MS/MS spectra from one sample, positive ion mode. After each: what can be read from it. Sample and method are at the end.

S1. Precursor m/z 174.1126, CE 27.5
174.1126 999 precursor
156.1020 40 C8H14NO2+ loss of H2O
128.1072 627 C7H14NO+ loss of CH2O2
102.0918 167 C5H12NO+ loss of C3H4O2
102.0554 225 C4H8NO2+ loss of C4H8O
101.0602 46 C5H9O2+ loss of C3H7NO
98.0970 104 C6H12N+ loss of C2H4O3
96.0813 399 C6H10N+ loss of C2H6O3
85.0893 65
84.0815 33 C5H10N+ loss of C3H6O3
83.0499 127 C5H7O+ loss of C3H9NO2
72.0816 23
70.0661 29 C4H8N+ loss of C4H8O3
55.0551 24
C8H16NO3+; most likely C8H15NO3 as [M+H]+. No structure assigned. (p = 0.86).

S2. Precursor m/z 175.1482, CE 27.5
175.1484 999 precursor
160.1249 54
147.1170 119 C11H15+ loss of C2H4
145.1014 78 C11H13+ loss of C2H6
133.1014 759 C10H13+ loss of C3H6
119.0859 868 C9H11+ loss of C4H8
105.0704 268 C8H9+ loss of C5H10
95.0863 73 C7H11+ loss of C6H8
93.0705 47 C7H9+ loss of C6H10
91.0549 113 C7H7+ loss of C6H12
83.0862 51 C6H11+ loss of C7H8
81.0707 60 C6H9+ loss of C7H10
69.0708 196 C5H9+ loss of C8H10
55.0552 79 C4H7+ loss of C9H12
The ion is C13H19+. (p = 1.00).
Possible structures for C13H20O [M+H-H2O]+ (probability): 2,5,5-trimethyl-1,3,6,7-tetrahydronaphthalen-2-ol, CC1(O)CC=C2C(=CCCC2(C)C)C1: 12%; CC1=CC2=CC(O)CC(C)(C)C2CC1 (in silico): 3%; not listed: 85%

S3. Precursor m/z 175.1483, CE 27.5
175.1483 999 precursor
147.1170 135 C11H15+ loss of C2H4
133.1014 746 C10H13+ loss of C3H6
131.0858 94 C10H11+ loss of C3H8
119.0859 810 C9H11+ loss of C4H8
107.0860 196 C8H11+ loss of C5H8
105.0704 617 C8H9+ loss of C5H10
95.0861 289 C7H11+ loss of C6H8
93.0705 128 C7H9+ loss of C6H10
91.0549 247 C7H7+ loss of C6H12
81.0706 770 C6H9+ loss of C7H10
79.0550 93 C6H7+ loss of C7H12
69.0707 145 C5H9+ loss of C8H10
55.0551 92 C4H7+ loss of C9H12
The ion is C13H19+. (p = 1.00).

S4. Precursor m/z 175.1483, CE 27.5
175.1484 944 precursor
147.1169 155 C11H15+ loss of C2H4
145.1013 66 C11H13+ loss of C2H6
133.1014 941 C10H13+ loss of C3H6
131.0855 66 C10H11+ loss of C3H8
119.0859 999 C9H11+ loss of C4H8
107.0861 64 C8H11+ loss of C5H8
105.0704 389 C8H9+ loss of C5H10
95.0862 114 C7H11+ loss of C6H8
93.0704 58 C7H9+ loss of C6H10
91.0549 136 C7H7+ loss of C6H12
81.0706 174 C6H9+ loss of C7H10
69.0707 234 C5H9+ loss of C8H10
55.0552 82 C4H7+ loss of C9H12
The ion is C13H19+. (p = 1.00).
Possible structures for C13H20O [M+H-H2O]+ (probability): 2,5,5-trimethyl-1,3,6,7-tetrahydronaphthalen-2-ol, CC1(O)CC=C2C(=CCCC2(C)C)C1: 12%; CC1=CC2=CC(O)CC(C)(C)C2CC1 (in silico): 3%; not listed: 85%

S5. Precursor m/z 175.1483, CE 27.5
175.1484 999 precursor
160.1245 41
147.1170 107 C11H15+ loss of C2H4
145.1014 68 C11H13+ loss of C2H6
133.1014 776 C10H13+ loss of C3H6
119.0859 914 C9H11+ loss of C4H8
107.0862 45 C8H11+ loss of C5H8
105.0704 243 C8H9+ loss of C5H10
95.0862 60 C7H11+ loss of C6H8
91.0548 97 C7H7+ loss of C6H12
83.0861 45 C6H11+ loss of C7H8
81.0707 62 C6H9+ loss of C7H10
69.0707 264 C5H9+ loss of C8H10
55.0552 81 C4H7+ loss of C9H12
The ion is C13H19+. (p = 1.00).
Possible structures for C13H20O [M+H-H2O]+ (probability): 2,5,5-trimethyl-1,3,6,7-tetrahydronaphthalen-2-ol, CC1(O)CC=C2C(=CCCC2(C)C)C1: 12%; CC1=CC2=CC(O)CC(C)(C)C2CC1 (in silico): 3%; not listed: 85%

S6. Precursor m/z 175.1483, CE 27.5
175.1483 999 precursor
147.1168 139 C11H15+ loss of C2H4
133.1014 820 C10H13+ loss of C3H6
131.0859 89 C10H11+ loss of C3H8
119.0859 872 C9H11+ loss of C4H8
107.0860 213 C8H11+ loss of C5H8
105.0704 623 C8H9+ loss of C5H10
95.0861 287 C7H11+ loss of C6H8
93.0704 138 C7H9+ loss of C6H10
91.0549 229 C7H7+ loss of C6H12
81.0706 637 C6H9+ loss of C7H10
79.0551 88 C6H7+ loss of C7H12
69.0707 160 C5H9+ loss of C8H10
55.0551 104 C4H7+ loss of C9H12
The ion is C13H19+. (p = 1.00).
Possible structures for C13H20O [M+H-H2O]+ (probability): 2,5,5-trimethyl-1,3,6,7-tetrahydronaphthalen-2-ol, CC1(O)CC=C2C(=CCCC2(C)C)C1: 12%; CC1=CC2=CC(O)CC(C)(C)C2CC1 (in silico): 3%; not listed: 85%

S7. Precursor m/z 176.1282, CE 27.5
176.1284 407 precursor
144.1020 999 C7H14NO2+ loss of CH4O
131.0704 147 C6H11O3+ loss of C2H7N
126.0918 109 C7H12NO+ loss of CH6O2
102.0919 276 C5H12NO+ loss of C3H6O2
100.1127 67 C6H14N+ loss of C2H4O3
99.0446 166 C5H7O2+ loss of C3H11NO
98.0970 187 C6H12N+ loss of C2H6O3
85.0892 114
85.0655 501 C5H9O+ loss of C3H9NO2
84.0815 327 C5H10N+ loss of C3H8O3
57.0344 98 C3H5O+ loss of C5H13NO2
55.0552 60 C4H7+ loss of C4H11NO3
53.0395 180 C4H5+ loss of C4H13NO3
C8H18NO3+; most likely C8H17NO3 as [M+H]+. No structure assigned. (p = 0.98).

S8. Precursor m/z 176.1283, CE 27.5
176.1284 381 precursor
144.1021 999 C7H14NO2+ loss of CH4O
131.0706 122 C6H11O3+ loss of C2H7N
126.0919 77 C7H12NO+ loss of CH6O2
102.0919 235 C5H12NO+ loss of C3H6O2
100.1126 59 C6H14N+ loss of C2H4O3
99.0447 168 C5H7O2+ loss of C3H11NO
98.0970 193 C6H12N+ loss of C2H6O3
85.0893 117
85.0655 505 C5H9O+ loss of C3H9NO2
84.0815 304 C5H10N+ loss of C3H8O3
71.0500 52 C4H7O+ loss of C4H11NO2
57.0344 72 C3H5O+ loss of C5H13NO2
53.0395 166 C4H5+ loss of C4H13NO3
C8H18NO3+; most likely C8H17NO3 as [M+H]+. No structure assigned. (p = 0.98).

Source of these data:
Organism listed for the study: Amorpha fruticosa
Acquired on: Q Exactive
Dataset: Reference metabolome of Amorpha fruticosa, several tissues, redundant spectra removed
